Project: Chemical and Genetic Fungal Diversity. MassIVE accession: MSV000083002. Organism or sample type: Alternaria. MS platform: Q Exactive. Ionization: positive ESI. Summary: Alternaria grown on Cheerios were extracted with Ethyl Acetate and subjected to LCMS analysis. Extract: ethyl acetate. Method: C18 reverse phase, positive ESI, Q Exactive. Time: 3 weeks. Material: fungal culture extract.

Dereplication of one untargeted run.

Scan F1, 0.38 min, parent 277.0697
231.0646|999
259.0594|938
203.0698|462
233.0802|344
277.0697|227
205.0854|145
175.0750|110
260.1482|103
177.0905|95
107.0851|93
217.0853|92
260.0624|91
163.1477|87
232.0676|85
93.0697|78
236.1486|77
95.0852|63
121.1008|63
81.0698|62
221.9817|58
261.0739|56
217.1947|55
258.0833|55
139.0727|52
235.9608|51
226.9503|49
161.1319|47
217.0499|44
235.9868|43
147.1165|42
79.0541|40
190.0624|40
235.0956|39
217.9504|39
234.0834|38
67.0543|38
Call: Ion C14H13O6+, likely [M+H]+ of C14H12O6; structure open.
Annotated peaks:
m/z 81.0698 C6H9+
m/z 93.0697 C7H9+
m/z 175.0750 C11H11O2+
m/z 177.0905 C11H13O2+ loss of C3O4
m/z 203.0698 C12H11O3+ loss of C2H2O3
m/z 205.0854 C12H13O3+ loss of C2O3
m/z 217.0499 C12H9O4+ loss of C2H4O2
m/z 231.0646 C13H11O4+ loss of CH2O2
m/z 233.0802 C13H13O4+ loss of CO2
m/z 259.0594 C14H11O5+ loss of H2O
m/z 277.0697 precursor

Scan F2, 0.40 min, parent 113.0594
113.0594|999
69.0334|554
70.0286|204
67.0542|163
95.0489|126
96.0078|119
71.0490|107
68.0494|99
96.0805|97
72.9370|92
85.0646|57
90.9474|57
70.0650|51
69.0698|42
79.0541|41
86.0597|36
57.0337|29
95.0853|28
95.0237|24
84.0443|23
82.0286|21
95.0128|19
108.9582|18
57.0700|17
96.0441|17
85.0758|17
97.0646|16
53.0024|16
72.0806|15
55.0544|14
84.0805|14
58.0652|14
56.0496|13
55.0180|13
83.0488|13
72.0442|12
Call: Composition C6H9O2+; not identified further. May be an in-source fragment.
Annotated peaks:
m/z 57.0337 C3H5O+ loss of C3H4O
m/z 67.0542 C5H7+ loss of CH2O2
m/z 69.0334 C4H5O+ loss of C2H4O
m/z 69.0698 C5H9+ loss of CO2
m/z 71.0490 C4H7O+ loss of C2H2O
m/z 85.0646 C5H9O+ loss of CO
m/z 95.0489 C6H7O+ loss of H2O
m/z 113.0594 precursor

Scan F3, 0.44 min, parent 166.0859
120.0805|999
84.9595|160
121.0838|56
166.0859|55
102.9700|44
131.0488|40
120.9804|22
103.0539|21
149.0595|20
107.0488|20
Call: Composition C9H12NO2+; not identified further.
Annotated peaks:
m/z 120.0805 C8H10N+ loss of CH2O2
m/z 166.0859 precursor

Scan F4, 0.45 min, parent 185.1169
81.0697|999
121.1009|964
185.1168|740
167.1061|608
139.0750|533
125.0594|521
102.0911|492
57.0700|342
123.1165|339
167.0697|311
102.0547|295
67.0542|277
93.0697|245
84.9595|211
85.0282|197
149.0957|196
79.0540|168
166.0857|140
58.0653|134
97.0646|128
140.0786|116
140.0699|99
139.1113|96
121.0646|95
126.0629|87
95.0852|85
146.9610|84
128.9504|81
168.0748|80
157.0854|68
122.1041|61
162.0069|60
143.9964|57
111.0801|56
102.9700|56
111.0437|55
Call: Ion C10H17O3+, likely [M+H]+ of C10H16O3; structure open.
Annotated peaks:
m/z 57.0700 C4H9+
m/z 67.0542 C5H7+
m/z 79.0540 C6H7+
m/z 81.0697 C6H9+
m/z 85.0282 C4H5O2+
m/z 93.0697 C7H9+ loss of C3H8O3
m/z 95.0852 C7H11+ loss of C3H6O3
m/z 97.0646 C6H9O+ loss of C4H8O2
m/z 111.0437 C6H7O2+ loss of C4H10O
m/z 111.0801 C7H11O+ loss of C3H6O2
m/z 121.0646 C8H9O+ loss of C2H8O2
m/z 121.1009 C9H13+ loss of CH2O2 + H2O
m/z 123.1165 C9H15+ loss of CH2O3
m/z 125.0594 C7H9O2+ loss of C3H8O
m/z 139.0750 C8H11O2+ loss of C2H6O
m/z 139.1113 C9H15O+ loss of CH2O2
m/z 149.0957 C10H13O+ loss of 2 H2O
m/z 157.0854 C8H13O3+ loss of C2H4
m/z 167.1061 C10H15O2+ loss of H2O
m/z 185.1168 precursor

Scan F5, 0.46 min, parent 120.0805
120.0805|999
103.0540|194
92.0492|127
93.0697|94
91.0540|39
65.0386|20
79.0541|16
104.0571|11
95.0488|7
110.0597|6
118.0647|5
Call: Composition C8H10N+; not identified further.
Annotated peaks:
m/z 65.0386 C5H5+ loss of C3H5N
m/z 79.0541 C6H7+ loss of C2H3N
m/z 91.0540 C7H7+ loss of CH3N
m/z 92.0492 C6H6N+ loss of C2H4
m/z 93.0697 C7H9+ loss of HCN
m/z 103.0540 C8H7+ loss of NH3
m/z 120.0805 precursor

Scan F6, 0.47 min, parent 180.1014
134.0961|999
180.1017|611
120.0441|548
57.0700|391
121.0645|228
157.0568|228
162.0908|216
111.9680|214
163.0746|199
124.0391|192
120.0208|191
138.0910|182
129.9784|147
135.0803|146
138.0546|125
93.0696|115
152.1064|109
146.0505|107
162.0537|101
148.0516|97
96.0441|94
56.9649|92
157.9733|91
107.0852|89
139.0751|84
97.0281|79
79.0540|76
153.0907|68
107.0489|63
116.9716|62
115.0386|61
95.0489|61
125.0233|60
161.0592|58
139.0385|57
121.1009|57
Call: Ion C10H14NO2+, likely [M+H]+ of C10H13NO2; structure open.
Annotated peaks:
m/z 57.0700 C4H9+
m/z 79.0540 C6H7+
m/z 93.0696 C7H9+ loss of C3H5NO2
m/z 95.0489 C6H7O+ loss of C4H7NO
m/z 96.0441 C5H6NO+ loss of C5H8O
m/z 97.0281 C5H5O2+ loss of C5H9N
m/z 107.0489 C7H7O+ loss of C3H7NO
m/z 107.0852 C8H11+ loss of C2H3NO2
m/z 120.0208 C7H4O2+•
m/z 120.0441 C7H6NO+ loss of C3H8O
m/z 121.0645 C8H9O+ loss of C2H5NO
m/z 121.1009 C9H13+ loss of CHNO2
m/z 124.0391 C6H6NO2+ loss of C4H8
m/z 134.0961 C9H12N+ loss of CH2O2
m/z 135.0803 C9H11O+ loss of CH3NO
m/z 138.0546 C7H8NO2+ loss of C3H6
m/z 138.0910 C8H12NO+ loss of C2H2O
m/z 139.0751 C8H11O2+ loss of C2H3N
m/z 152.1064 C9H14NO+ loss of CO
m/z 153.0907 C9H13O2+ loss of HCN
m/z 162.0908 C10H12NO+ loss of H2O
m/z 163.0746 C10H11O2+ loss of NH3
m/z 180.1017 precursor

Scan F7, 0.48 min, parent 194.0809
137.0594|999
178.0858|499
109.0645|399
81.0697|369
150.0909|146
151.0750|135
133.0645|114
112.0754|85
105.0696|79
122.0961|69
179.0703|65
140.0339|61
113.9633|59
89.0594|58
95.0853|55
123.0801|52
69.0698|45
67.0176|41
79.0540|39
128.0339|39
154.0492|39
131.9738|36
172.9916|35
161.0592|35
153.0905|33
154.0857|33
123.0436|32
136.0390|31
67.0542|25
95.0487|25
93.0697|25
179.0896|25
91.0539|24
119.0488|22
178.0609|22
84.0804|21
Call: Composition C10H12NO3+; not identified further.
Annotated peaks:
m/z 67.0176 C4H3O+
m/z 69.0698 C5H9+
m/z 81.0697 C6H9+
m/z 89.0594 C4H9O2+
m/z 95.0853 C7H11+ loss of C3HNO3
m/z 105.0696 C8H9+ loss of C2H3NO3
m/z 109.0645 C7H9O+ loss of C3H3NO2
m/z 112.0754 C6H10NO+ loss of C4H2O2
m/z 122.0961 C8H12N+ loss of C2O3
m/z 123.0801 C8H11O+ loss of C2HNO2
m/z 133.0645 C9H9O+ loss of CH3NO2
m/z 137.0594 C8H9O2+ loss of C2H3NO
m/z 140.0339 C6H6NO3+ loss of C4H6
m/z 150.0909 C9H12NO+ loss of CO2
m/z 151.0750 C9H11O2+ loss of HNCO

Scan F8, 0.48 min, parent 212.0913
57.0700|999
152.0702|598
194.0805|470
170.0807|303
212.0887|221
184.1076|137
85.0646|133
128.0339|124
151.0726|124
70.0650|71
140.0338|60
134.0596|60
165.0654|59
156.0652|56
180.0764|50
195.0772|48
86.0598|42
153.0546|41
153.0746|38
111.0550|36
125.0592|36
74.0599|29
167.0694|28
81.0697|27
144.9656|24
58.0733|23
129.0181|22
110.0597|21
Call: Composition C10H14NO4+; not identified further.
Annotated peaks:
m/z 57.0700 C4H9+
m/z 70.0650 C4H8N+
m/z 85.0646 C5H9O+
m/z 86.0598 C4H8NO+
m/z 128.0339 C5H6NO3+ loss of C5H8O
m/z 134.0596 C8H8NO+ loss of C2H6O3
m/z 140.0338 C6H6NO3+ loss of C4H8O
m/z 152.0702 C8H10NO2+ loss of C2H4O2
m/z 153.0546 C8H9O3+ loss of C2H5NO
m/z 156.0652 C7H10NO3+ loss of C3H4O
m/z 170.0807 C8H12NO3+ loss of C2H2O
m/z 194.0805 C10H12NO3+ loss of H2O
m/z 212.0887 precursor

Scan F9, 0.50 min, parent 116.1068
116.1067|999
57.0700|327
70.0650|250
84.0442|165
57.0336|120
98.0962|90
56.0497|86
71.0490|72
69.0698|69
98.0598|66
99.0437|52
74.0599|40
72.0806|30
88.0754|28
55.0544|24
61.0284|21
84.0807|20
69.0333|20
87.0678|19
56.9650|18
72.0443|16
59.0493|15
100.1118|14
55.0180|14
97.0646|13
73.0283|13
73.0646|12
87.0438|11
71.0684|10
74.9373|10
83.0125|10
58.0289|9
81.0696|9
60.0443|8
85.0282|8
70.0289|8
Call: Composition C6H14NO+; not identified further. May be an in-source fragment.
Annotated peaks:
m/z 55.0180 C3H3O+ loss of C3H11N
m/z 55.0544 C4H7+ loss of C2H7NO
m/z 56.0497 C3H6N+ loss of C3H8O
m/z 57.0336 C3H5O+ loss of C3H9N
m/z 57.0700 C4H9+ loss of C2H5NO
m/z 59.0493 C3H7O+ loss of C3H7N
m/z 69.0698 C5H9+ loss of CH5NO
m/z 70.0650 C4H8N+ loss of C2H6O
m/z 71.0490 C4H7O+ loss of C2H7N
m/z 72.0443 C3H6NO+ loss of C3H8
m/z 72.0806 C4H10N+ loss of C2H4O
m/z 74.0599 C3H8NO+ loss of C3H6
m/z 84.0807 C5H10N+ loss of CH4O
m/z 88.0754 C4H10NO+ loss of C2H4
m/z 98.0962 C6H12N+ loss of H2O
m/z 116.1067 precursor

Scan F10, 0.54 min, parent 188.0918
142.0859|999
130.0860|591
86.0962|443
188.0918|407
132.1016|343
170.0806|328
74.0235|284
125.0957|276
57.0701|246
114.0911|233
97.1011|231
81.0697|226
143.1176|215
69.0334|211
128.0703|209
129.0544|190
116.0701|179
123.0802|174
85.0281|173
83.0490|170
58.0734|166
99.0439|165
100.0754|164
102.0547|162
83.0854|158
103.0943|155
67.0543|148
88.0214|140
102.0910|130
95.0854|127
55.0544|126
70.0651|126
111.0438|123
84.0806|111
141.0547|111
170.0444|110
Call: Ion C8H14NO4+, likely [M+H]+ of C8H13NO4; structure open.
Annotated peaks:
m/z 55.0544 C4H7+
m/z 57.0701 C4H9+
m/z 67.0543 C5H7+
m/z 69.0334 C4H5O+
m/z 70.0651 C4H8N+
m/z 74.0235 C2H4NO2+
m/z 81.0697 C6H9+
m/z 83.0490 C5H7O+
m/z 83.0854 C6H11+
m/z 84.0806 C5H10N+
m/z 85.0281 C4H5O2+
m/z 86.0962 C5H12N+
m/z 95.0854 C7H11+ loss of CH3NO4
m/z 97.1011 C7H13+ loss of CHNO4
m/z 99.0439 C5H7O2+ loss of C3H7NO2
m/z 100.0754 C5H10NO+ loss of C3H4O3
m/z 102.0547 C4H8NO2+ loss of C4H6O2
m/z 102.0910 C5H12NO+ loss of C3H2O3
m/z 111.0438 C6H7O2+ loss of C2H7NO2
m/z 114.0911 C6H12NO+ loss of C2H2O3
m/z 116.0701 C5H10NO2+ loss of C3H4O2
m/z 128.0703 C6H10NO2+ loss of C2H4O2
m/z 129.0544 C6H9O3+ loss of C2H5NO
m/z 130.0860 C6H12NO2+ loss of C2H2O2
m/z 132.1016 C6H14NO2+ loss of C2O2
m/z 141.0547 C7H9O3+ loss of CH5NO
m/z 142.0859 C7H12NO2+ loss of CH2O2
m/z 170.0806 C8H12NO3+ loss of H2O
m/z 188.0918 precursor

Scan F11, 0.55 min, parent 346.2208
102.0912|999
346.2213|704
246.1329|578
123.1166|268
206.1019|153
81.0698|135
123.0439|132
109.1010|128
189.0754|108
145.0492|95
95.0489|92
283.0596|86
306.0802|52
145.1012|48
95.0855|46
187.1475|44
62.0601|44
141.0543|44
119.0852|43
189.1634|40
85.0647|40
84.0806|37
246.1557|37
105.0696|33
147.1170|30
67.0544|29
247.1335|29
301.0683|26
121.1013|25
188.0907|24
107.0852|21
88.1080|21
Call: Ion C17H32NO6+, likely [M+H]+ of C17H31NO6; structure open.
Ranked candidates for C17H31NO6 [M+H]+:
CC1(C)CC(O)CC(C)(C)N1CCOC(=O)CCC(=O)OCCO (in silico) (0.16)
COC(=O)CC(OCCN1C(C)(C)CC(O)CC1(C)C)C(=O)OC (0.03)
other (0.81)
Annotated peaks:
m/z 62.0601 C2H8NO+
m/z 81.0698 C6H9+
m/z 95.0489 C6H7O+
m/z 95.0855 C7H11+
m/z 102.0912 C5H12NO+
m/z 109.1010 C8H13+
m/z 119.0852 C9H11+
m/z 123.0439 C7H7O2+
m/z 123.1166 C9H15+
m/z 141.0543 C7H9O3+
m/z 145.0492 C6H9O4+
m/z 145.1012 C11H13+
m/z 187.1475 C14H19+
m/z 189.0754 C8H13O5+
m/z 189.1634 C14H21+
m/z 206.1019 C8H16NO5+
m/z 246.1329 C11H20NO5+
m/z 346.2213 precursor

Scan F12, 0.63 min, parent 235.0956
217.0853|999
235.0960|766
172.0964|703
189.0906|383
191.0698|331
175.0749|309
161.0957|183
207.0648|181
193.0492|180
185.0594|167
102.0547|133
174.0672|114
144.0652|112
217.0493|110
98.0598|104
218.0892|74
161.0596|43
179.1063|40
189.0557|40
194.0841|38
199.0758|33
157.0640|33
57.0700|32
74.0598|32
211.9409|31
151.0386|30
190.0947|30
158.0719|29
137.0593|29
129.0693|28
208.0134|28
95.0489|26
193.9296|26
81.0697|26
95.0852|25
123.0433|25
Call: Ion C13H15O4+, likely [M+H]+ of C13H14O4; structure open.
Annotated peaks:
m/z 161.0596 C10H9O2+ loss of C3H6O2
m/z 161.0957 C11H13O+ loss of C2H2O3
m/z 174.0672 C11H10O2+•
m/z 175.0749 C11H11O2+ loss of C2H4O2
m/z 179.1063 C11H15O2+ loss of C2O2
m/z 185.0594 C12H9O2+ loss of CH6O2
m/z 189.0906 C12H13O2+ loss of CH2O2
m/z 191.0698 C11H11O3+ loss of C2H4O
m/z 193.0492 C10H9O4+ loss of C3H6
m/z 207.0648 C11H11O4+ loss of C2H4
m/z 217.0853 C13H13O3+ loss of H2O
m/z 235.0960 precursor

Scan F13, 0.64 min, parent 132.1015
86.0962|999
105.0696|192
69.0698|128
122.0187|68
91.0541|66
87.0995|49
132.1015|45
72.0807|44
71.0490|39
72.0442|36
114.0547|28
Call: Ion C6H14NO2+, likely [M+H]+ of C6H13NO2; structure open.
Ranked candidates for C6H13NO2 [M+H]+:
Leucine, CC(C)CC(N)C(=O)O (0.15)
Isoleucine, CCC(C)C(N)C(=O)O (0.04)
Norleucine, CCCCC(N)C(=O)O (0.04)
other (0.77)
Annotated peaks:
m/z 69.0698 C5H9+ loss of CH5NO2
m/z 72.0807 C4H10N+ loss of C2H4O2
m/z 86.0962 C5H12N+ loss of CH2O2
m/z 132.1015 precursor

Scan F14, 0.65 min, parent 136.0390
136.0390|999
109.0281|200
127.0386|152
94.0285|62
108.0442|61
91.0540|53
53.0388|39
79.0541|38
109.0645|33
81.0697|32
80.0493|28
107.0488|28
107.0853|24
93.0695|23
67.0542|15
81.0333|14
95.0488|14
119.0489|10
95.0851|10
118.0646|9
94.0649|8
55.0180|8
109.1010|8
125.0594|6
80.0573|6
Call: Composition C7H6NO2+; not identified further.
Annotated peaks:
m/z 53.0388 C4H5+ loss of C3HNO2
m/z 55.0180 C3H3O+ loss of C4H3NO
m/z 80.0493 C5H6N+ loss of C2O2
m/z 81.0333 C5H5O+ loss of C2HNO
m/z 94.0285 C5H4NO+ loss of C2H2O
m/z 108.0442 C6H6NO+ loss of CO
m/z 109.0281 C6H5O2+ loss of HCN
m/z 136.0390 precursor

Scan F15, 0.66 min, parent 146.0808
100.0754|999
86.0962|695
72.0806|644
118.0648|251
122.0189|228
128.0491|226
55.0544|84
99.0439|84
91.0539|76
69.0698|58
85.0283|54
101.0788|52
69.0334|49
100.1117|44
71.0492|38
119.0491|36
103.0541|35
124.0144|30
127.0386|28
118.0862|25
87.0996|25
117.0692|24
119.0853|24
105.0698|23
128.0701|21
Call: Ion C6H12NO3+, likely [M+H]+ of C6H11NO3; structure open. Likely class: Carboxylic acids and derivatives.
Ranked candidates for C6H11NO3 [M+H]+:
2-formamido-3-methylbutanoic acid, CC(C)C(NC=O)C(=O)O (0.48)
other (0.52)
Annotated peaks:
m/z 55.0544 C4H7+ loss of C2H5NO3
m/z 69.0334 C4H5O+ loss of C2H7NO2
m/z 69.0698 C5H9+ loss of CH3NO3
m/z 72.0806 C4H10N+ loss of C2H2O3
m/z 85.0283 C4H5O2+ loss of C2H7NO
m/z 99.0439 C5H7O2+ loss of CH5NO
m/z 100.0754 C5H10NO+ loss of CH2O2

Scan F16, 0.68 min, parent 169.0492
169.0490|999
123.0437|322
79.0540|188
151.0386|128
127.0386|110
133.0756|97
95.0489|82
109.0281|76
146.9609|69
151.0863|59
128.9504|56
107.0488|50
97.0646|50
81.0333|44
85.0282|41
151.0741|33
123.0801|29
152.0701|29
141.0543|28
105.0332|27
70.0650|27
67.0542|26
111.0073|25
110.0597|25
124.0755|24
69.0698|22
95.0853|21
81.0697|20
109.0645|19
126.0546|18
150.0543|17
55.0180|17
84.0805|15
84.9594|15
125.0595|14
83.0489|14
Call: Composition C8H9O4+; not identified further.
Annotated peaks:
m/z 55.0180 C3H3O+
m/z 67.0542 C5H7+
m/z 69.0698 C5H9+ loss of C3O4
m/z 79.0540 C6H7+ loss of C2H2O4
m/z 81.0333 C5H5O+ loss of C3H4O3
m/z 81.0697 C6H9+ loss of C2O4
m/z 83.0489 C5H7O+ loss of C3H2O3
m/z 85.0282 C4H5O2+ loss of C4H4O2
m/z 95.0489 C6H7O+ loss of C2H2O3
m/z 97.0646 C6H9O+ loss of C2O3
m/z 105.0332 C7H5O+ loss of CH2O2 + H2O
m/z 107.0488 C7H7O+ loss of CH2O3
m/z 109.0281 C6H5O2+ loss of C2H4O2
m/z 111.0073 C5H3O3+ loss of C3H6O
m/z 123.0437 C7H7O2+ loss of CH2O2
m/z 125.0595 C7H9O2+ loss of CO2
m/z 127.0386 C6H7O3+ loss of C2H2O
m/z 141.0543 C7H9O3+ loss of CO
m/z 151.0386 C8H7O3+ loss of H2O
m/z 169.0490 precursor

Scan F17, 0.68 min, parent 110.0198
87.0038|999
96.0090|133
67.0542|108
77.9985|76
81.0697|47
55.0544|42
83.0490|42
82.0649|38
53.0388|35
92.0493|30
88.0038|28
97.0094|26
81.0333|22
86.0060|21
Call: Unassigned.

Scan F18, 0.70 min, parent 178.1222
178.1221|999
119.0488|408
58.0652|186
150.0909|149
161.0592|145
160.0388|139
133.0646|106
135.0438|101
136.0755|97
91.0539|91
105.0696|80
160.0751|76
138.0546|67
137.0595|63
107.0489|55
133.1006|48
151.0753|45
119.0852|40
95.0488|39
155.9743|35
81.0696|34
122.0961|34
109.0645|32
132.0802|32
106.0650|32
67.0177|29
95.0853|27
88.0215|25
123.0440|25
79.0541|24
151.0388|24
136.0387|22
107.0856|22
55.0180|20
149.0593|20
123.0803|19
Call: Composition C11H16NO+; not identified further.
Ranked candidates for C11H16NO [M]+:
(2-formylphenyl)methyl-trimethylazanium, C[N+](C)(C)Cc1ccccc1C=O (0.25)
trimethyl(phenacyl)azanium, C[N+](C)(C)CC(=O)c1ccccc1 (0.04)
(3-formylphenyl)methyl-trimethylazanium, C[N+](C)(C)Cc1cccc(C=O)c1 (0.03)
other (0.68)
Annotated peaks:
m/z 55.0180 C3H3O+
m/z 58.0652 C3H8N+
m/z 67.0177 C4H3O+
m/z 79.0541 C6H7+ loss of C5H9NO
m/z 81.0696 C6H9+ loss of C5H7NO
m/z 91.0539 C7H7+ loss of C4H9NO
m/z 95.0488 C6H7O+ loss of C5H9N
m/z 95.0853 C7H11+ loss of C4H5NO
m/z 105.0696 C8H9+ loss of C3H7NO
m/z 106.0650 C7H8N+ loss of C4H8O
m/z 107.0489 C7H7O+ loss of C4H9N
m/z 107.0856 C8H11+ loss of C3H5NO
m/z 109.0645 C7H9O+ loss of C4H7N
m/z 119.0488 C8H7O+ loss of C3H9N
m/z 119.0852 C9H11+ loss of C2H5NO
m/z 122.0961 C8H12N+ loss of C3H4O
m/z 123.0803 C8H11O+ loss of C3H5N
m/z 132.0802 C9H10N+ loss of C2H6O
m/z 133.0646 C9H9O+ loss of C2H7N
m/z 133.1006 C10H13+ loss of CH3NO
m/z 136.0755 C8H10NO+ loss of C3H6
m/z 150.0909 C9H12NO+ loss of C2H4
m/z 178.1221 precursor
